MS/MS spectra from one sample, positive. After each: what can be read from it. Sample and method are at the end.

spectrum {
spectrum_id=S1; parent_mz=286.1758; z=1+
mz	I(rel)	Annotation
86.0966	4	C5H12N+
116.0706	100	C5H10NO2+
143.1180	38	C7H15N2O+
171.1129	11	C8H15N2O2+
173.0921	6	C7H13N2O3+
183.1492	7	C10H19N2O+
187.1078	7	C8H15N2O3+
211.1442	2
215.1395	2
286.1761	4	C13H24N3O4+ (precursor)
}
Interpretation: Likely formula C13H23N3O4 ([M+H]+, ion C13H24N3O4+). Class: Carboxylic acids and derivatives. Confidence 1.00. tR 0.6 min.
Structure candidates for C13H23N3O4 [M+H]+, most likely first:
- Gly-Leu-Pro, CC(C)CC(NC(=O)CN)C(=O)N1CCCC1C(=O)O, p=14%
- Ala-Val-Pro, CC(N)C(=O)NC(C(=O)N1CCCC1C(=O)O)C(C)C, p=9%
- Gly-Ile-Pro, CCC(C)C(NC(=O)CN)C(=O)N1CCCC1C(=O)O, p=6%
- CC(C)CC(N)C(=O)NCC(=O)N1CCCC1C(=O)O, p=6%
- Val-Ala-Pro, CC(NC(=O)C(N)C(C)C)C(=O)N1CCCC1C(=O)O, p=3%
- not listed, p=62%

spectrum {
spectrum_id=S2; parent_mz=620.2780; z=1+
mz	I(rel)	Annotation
84.0445	61	C4H6NO+
86.0966	100	C5H12N+
102.0549	66	C4H8NO2+
116.0705	27	C5H10NO2+
142.1226	26	C8H16NO+
148.0603	83	C5H10NO4+
187.1436	31	C9H19N2O2+
197.1289	83	C10H17N2O2+
213.0875	31	C9H13N2O4+
215.1393	32	C10H19N2O3+
231.0967	35
241.0817	71	C10H13N2O5+
259.0924	74	C10H15N2O6+
326.1709	38	C15H24N3O5+
}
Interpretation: Likely formula C25H41N5O13 ([M+H]+, ion C25H42N5O13+). Class: Polypeptides. Confidence 0.98. tR 0.6 min.
Structure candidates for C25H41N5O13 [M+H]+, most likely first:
- CC(C)CC(N)C(=O)NC(C(=O)NC(CCC(=O)O)C(=O)NC(CCC(=O)O)C(=O)NC(CCC(=O)O)C(=O)O)C(C)O (in silico), p=9%
- CCC(C)C(N)C(=O)NC(C(=O)NC(CCC(=O)O)C(=O)NC(CCC(=O)O)C(=O)NC(CCC(=O)O)C(=O)O)C(C)O (in silico), p=4%
- not listed, p=87%

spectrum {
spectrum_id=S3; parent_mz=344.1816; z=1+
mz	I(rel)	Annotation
84.0445	6	C4H6NO+
102.0550	15	C4H8NO2+
116.0706	100	C5H10NO2+
118.0863	8	C5H12NO2+
181.0972	9	C9H13N2O2+
183.1129	6	C9H15N2O2+
197.0921	2
199.1078	5	C9H15N2O3+
201.1234	51	C9H17N2O3+
209.0922	9	C10H13N2O3+
227.1028	16	C10H15N2O4+
229.1184	37	C10H17N2O4+
344.1808	3	C15H26N3O6+ (precursor)
}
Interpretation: The ion is C15H26N3O6+. Class: Carboxylic acids and derivatives. Confidence 1.00. tR 0.6 min.

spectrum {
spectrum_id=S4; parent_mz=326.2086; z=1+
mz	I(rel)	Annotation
84.0808	2
86.0965	17	C5H12N+
98.0601	6	C5H8NO+
116.0706	16	C5H10NO2+
126.0550	3
183.1492	22	C10H19N2O+
195.1128	12	C10H15N2O2+
211.1441	30	C11H19N2O2+
213.1234	100	C10H17N2O3+
238.1188	3
326.2085	7	C16H28N3O4+ (precursor)
}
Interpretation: Likely formula C16H27N3O4 ([M+H]+, ion C16H28N3O4+). Class: Polypeptides. Confidence 0.96. tR 0.6 min.
Structure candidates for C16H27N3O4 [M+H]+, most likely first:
- Ile-Pro-Pro, CCC(C)C(N)C(=O)N1CCCC1C(=O)N1CCCC1C(=O)O, p=47%
- Leu-Pro-Pro, CC(C)CC(N)C(=O)N1CCCC1C(=O)N1CCCC1C(=O)O, p=32%
- not listed, p=21%

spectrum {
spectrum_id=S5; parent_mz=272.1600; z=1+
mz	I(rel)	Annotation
86.0965	3
116.0707	13	C5H10NO2+
127.0867	100	C6H11N2O+
128.0709	3
129.1024	4
155.0816	59	C7H11N2O2+
169.1334	3
173.0921	11	C7H13N2O3+
197.0921	4	C9H13N2O3+
209.0921	6	C10H13N2O3+
215.1394	25	C10H19N2O3+
227.1029	13	C10H15N2O4+
255.1340	5	C12H19N2O4+
272.1602	14	C12H22N3O4+ (precursor)
}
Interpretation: The ion is C12H22N3O4+. Class: Polypeptides. May be an in-source fragment. Confidence 1.00. tR 0.6 min.

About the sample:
Organism or sample type: Bacillus
Acquired on: Q Exactive
Medium: M solid medium
Setting: 30 C incubation
Strain: 6639
Data set: Bacillus 6639
Keywords: Bacillus 6639
